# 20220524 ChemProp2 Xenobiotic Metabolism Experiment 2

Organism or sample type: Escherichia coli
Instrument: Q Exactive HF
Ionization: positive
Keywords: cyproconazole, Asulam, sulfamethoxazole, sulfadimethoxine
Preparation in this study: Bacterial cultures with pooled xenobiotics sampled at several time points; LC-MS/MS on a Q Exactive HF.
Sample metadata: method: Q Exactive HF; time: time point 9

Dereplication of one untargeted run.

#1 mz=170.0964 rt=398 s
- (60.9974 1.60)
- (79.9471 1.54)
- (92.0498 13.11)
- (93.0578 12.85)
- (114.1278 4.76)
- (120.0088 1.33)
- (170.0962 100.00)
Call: The ion is C12H12N+. Class: Benzene and substituted derivatives.
Peak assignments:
- 170.0962 precursor
- 93.0578 C6H7N+•
- 92.0498 C6H6N+

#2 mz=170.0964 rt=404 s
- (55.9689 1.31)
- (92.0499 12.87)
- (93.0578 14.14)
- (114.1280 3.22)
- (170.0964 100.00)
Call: The ion is C12H12N+.
Peak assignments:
- 170.0964 precursor
- 93.0578 C6H7N+•
- 92.0499 C6H6N+

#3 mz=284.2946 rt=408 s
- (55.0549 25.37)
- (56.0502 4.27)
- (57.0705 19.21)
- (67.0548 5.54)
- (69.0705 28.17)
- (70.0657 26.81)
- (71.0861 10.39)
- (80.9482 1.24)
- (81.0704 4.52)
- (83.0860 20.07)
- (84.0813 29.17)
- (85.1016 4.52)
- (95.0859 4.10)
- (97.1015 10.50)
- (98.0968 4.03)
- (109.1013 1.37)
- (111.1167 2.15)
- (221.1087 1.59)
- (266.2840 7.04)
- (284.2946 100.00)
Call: C18H38NO+; most likely C18H37NO as [M+H]+. No structure assigned.
Peak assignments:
- 284.2946 precursor
- 266.2840 C18H36N+
- 111.1167 C8H15+
- 109.1013 C8H13+
- 98.0968 C6H12N+
- 97.1015 C7H13+
- 95.0859 C7H11+
- 85.1016 C6H13+
- 84.0813 C5H10N+
- 83.0860 C6H11+
- 81.0704 C6H9+
- 71.0861 C5H11+
- 70.0657 C4H8N+
- 69.0705 C5H9+
- 67.0548 C5H7+
- 57.0705 C4H9+
- 56.0502 C3H6N+
- 55.0549 C4H7+
Ranked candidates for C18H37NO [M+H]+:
- N-octadecylidenehydroxylamine, CCCCCCCCCCCCCCCCCC=NO (18%)
- other (82%)

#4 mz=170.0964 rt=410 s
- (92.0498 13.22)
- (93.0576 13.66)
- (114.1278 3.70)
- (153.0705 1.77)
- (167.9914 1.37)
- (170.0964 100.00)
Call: The ion is C12H12N+.
Peak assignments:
- 170.0964 precursor
- 153.0705 C12H9+
- 93.0576 C6H7N+•
- 92.0498 C6H6N+

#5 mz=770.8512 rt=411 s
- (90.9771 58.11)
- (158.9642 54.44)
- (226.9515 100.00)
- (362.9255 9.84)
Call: No annotation.

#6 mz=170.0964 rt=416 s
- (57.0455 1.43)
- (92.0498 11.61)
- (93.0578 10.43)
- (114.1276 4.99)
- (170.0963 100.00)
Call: The ion is C12H12N+.
Peak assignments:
- 170.0963 precursor
- 93.0578 C6H7N+•
- 92.0498 C6H6N+

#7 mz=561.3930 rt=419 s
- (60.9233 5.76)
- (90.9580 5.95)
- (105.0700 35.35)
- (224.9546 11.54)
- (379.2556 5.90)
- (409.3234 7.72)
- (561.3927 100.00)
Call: Unknown.

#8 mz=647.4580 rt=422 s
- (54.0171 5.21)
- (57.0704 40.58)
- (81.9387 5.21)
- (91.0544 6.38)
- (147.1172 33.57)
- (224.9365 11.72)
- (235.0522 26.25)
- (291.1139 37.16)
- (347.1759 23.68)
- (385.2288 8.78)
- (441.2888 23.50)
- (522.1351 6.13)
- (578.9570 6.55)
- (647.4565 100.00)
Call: C42H64O3P+; most likely C42H63O3P as [M+H]+. No structure assigned.
Peak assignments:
- 647.4565 precursor
- 291.1139 C16H20O3P+
- 235.0522 C12H12O3P+
- 147.1172 C11H15+
- 91.0544 C7H7+
- 57.0704 C4H9+
Ranked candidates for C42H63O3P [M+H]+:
- Irgafos 168, CC(C)(C)c1ccc(OP(Oc2ccc(C(C)(C)C)cc2C(C)(C)C)Oc2ccc(C(C)(C)C)cc2C(C)(C)C)c(C(C)(C)C)c1 (30%)
- tris(3,5-ditert-butylphenyl) phosphite, CC(C)(C)c1cc(OP(Oc2cc(C(C)(C)C)cc(C(C)(C)C)c2)Oc2cc(C(C)(C)C)cc(C(C)(C)C)c2)cc(C(C)(C)C)c1 (7%)
- other (63%)

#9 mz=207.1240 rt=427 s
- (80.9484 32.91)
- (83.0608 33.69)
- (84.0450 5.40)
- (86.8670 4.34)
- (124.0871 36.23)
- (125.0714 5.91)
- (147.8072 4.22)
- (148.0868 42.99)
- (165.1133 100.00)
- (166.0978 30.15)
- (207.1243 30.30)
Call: The ion is C10H15N4O+.
Peak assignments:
- 207.1243 precursor
- 166.0978 C8H12N3O+
- 165.1133 C8H13N4+
- 148.0868 C8H10N3+
- 125.0714 C6H9N2O+
- 124.0871 C6H10N3+
- 84.0450 C4H6NO+
- 83.0608 C4H7N2+

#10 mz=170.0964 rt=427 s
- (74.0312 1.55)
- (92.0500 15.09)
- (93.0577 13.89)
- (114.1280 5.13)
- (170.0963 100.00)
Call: The ion is C12H12N+. Class: Benzene and substituted derivatives.
Peak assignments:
- 170.0963 precursor
- 93.0577 C6H7N+•
- 92.0500 C6H6N+

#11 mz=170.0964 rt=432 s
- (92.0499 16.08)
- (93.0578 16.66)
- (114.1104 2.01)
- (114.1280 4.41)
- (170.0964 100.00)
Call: The ion is C12H12N+.
Peak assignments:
- 170.0964 precursor
- 93.0578 C6H7N+•
- 92.0499 C6H6N+

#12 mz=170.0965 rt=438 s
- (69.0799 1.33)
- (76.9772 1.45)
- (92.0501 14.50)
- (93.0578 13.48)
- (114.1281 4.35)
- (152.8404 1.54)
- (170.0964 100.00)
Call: The ion is C12H12N+.
Peak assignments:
- 170.0964 precursor
- 93.0578 C6H7N+•
- 92.0501 C6H6N+

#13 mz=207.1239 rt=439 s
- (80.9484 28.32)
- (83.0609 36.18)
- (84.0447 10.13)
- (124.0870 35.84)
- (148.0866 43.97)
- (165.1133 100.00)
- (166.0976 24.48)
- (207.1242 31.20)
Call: The ion is C10H15N4O+.
Peak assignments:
- 207.1242 precursor
- 166.0976 C8H12N3O+
- 165.1133 C8H13N4+
- 148.0866 C8H10N3+
- 124.0870 C6H10N3+
- 84.0447 C4H6NO+
- 83.0609 C4H7N2+

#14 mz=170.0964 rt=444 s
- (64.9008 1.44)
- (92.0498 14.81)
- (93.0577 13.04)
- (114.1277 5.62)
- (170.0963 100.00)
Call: The ion is C12H12N+. Class: Benzene and substituted derivatives.
Peak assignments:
- 170.0963 precursor
- 93.0577 C6H7N+•
- 92.0498 C6H6N+

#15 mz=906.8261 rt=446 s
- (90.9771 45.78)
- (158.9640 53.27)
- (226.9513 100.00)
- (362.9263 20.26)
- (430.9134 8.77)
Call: No confident match or formula.

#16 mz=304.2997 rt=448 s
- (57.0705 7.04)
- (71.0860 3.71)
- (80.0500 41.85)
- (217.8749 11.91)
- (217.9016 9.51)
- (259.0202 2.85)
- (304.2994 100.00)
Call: Cetylpyridinium, CCCCCCCCCCCCCCCC[n+]1ccccc1 or a close isomer (C21H38N, [M]+).
Peak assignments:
- 304.2994 precursor
- 80.0500 C5H6N+
- 71.0860 C5H11+
- 57.0705 C4H9+
Ranked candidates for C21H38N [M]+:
- Cetylpyridinium, CCCCCCCCCCCCCCCC[n+]1ccccc1 (94%)
- other (6%)

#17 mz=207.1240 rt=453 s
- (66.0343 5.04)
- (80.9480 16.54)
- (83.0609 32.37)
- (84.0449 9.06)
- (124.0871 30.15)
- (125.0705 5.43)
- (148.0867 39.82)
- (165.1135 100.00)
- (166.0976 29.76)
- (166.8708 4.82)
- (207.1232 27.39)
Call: The ion is C10H15N4O+.
Peak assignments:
- 207.1232 precursor
- 166.0976 C8H12N3O+
- 165.1135 C8H13N4+
- 148.0867 C8H10N3+
- 125.0705 C6H9N2O+
- 124.0871 C6H10N3+
- 84.0449 C4H6NO+
- 83.0609 C4H7N2+
- 66.0343 C4H4N+

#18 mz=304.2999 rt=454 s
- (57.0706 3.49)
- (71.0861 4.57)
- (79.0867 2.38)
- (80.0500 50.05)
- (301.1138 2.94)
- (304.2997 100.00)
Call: Cetylpyridinium, CCCCCCCCCCCCCCCC[n+]1ccccc1 or a close isomer (C21H38N, [M]+).
Peak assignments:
- 304.2997 precursor
- 80.0500 C5H6N+
- 71.0861 C5H11+
- 57.0706 C4H9+
Ranked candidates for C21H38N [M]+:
- Cetylpyridinium, CCCCCCCCCCCCCCCC[n+]1ccccc1 (98%)
- other (2%)

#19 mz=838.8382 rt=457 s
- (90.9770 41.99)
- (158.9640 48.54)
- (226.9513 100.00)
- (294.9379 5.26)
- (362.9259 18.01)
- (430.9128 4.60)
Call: No annotation.

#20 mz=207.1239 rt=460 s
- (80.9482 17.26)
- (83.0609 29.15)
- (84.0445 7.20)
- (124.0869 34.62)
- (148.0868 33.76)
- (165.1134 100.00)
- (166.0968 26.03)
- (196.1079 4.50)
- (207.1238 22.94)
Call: The ion is C10H15N4O+.
Peak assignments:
- 207.1238 precursor
- 166.0968 C8H12N3O+
- 165.1134 C8H13N4+
- 148.0868 C8H10N3+
- 124.0869 C6H10N3+
- 84.0445 C4H6NO+
- 83.0609 C4H7N2+

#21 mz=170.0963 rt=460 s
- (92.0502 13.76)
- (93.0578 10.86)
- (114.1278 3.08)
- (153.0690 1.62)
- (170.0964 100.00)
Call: The ion is C12H12N+.
Peak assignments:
- 170.0964 precursor
- 93.0578 C6H7N+•
- 92.0502 C6H6N+

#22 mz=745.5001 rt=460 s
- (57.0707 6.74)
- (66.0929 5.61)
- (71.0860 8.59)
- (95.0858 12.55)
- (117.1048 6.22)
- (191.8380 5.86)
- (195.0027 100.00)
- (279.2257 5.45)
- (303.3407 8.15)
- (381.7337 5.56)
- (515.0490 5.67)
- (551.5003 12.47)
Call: C38H75NaO10P+; most likely C38H75O10P as [M+Na]+. No structure assigned. Class: Glycerophospholipids.
Peak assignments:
- 551.5003 C33H68NaO4+
- 195.0027 C3H9NaO6P+
- 95.0858 C7H11+
- 71.0860 C5H11+
- 57.0707 C4H9+

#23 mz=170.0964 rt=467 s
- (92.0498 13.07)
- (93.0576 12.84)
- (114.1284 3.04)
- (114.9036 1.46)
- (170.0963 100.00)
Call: The ion is C12H12N+.
Peak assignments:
- 170.0963 precursor
- 93.0576 C6H7N+•
- 92.0498 C6H6N+

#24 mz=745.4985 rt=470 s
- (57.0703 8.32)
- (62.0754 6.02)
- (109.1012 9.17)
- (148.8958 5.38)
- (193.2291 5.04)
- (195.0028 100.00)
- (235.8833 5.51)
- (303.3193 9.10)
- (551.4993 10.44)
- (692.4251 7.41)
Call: C38H75NaO10P+; most likely C38H75O10P as [M+Na]+. No structure assigned. Class: Glycerophospholipids.
Peak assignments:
- 195.0028 C3H9NaO6P+
- 109.1012 C8H13+
- 57.0703 C4H9+

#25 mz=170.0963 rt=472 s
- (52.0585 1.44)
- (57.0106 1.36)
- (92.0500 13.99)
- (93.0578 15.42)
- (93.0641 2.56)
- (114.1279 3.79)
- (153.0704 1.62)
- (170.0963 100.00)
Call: The ion is C12H12N+.
Peak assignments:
- 170.0963 precursor
- 153.0704 C12H9+
- 93.0578 C6H7N+•
- 92.0500 C6H6N+
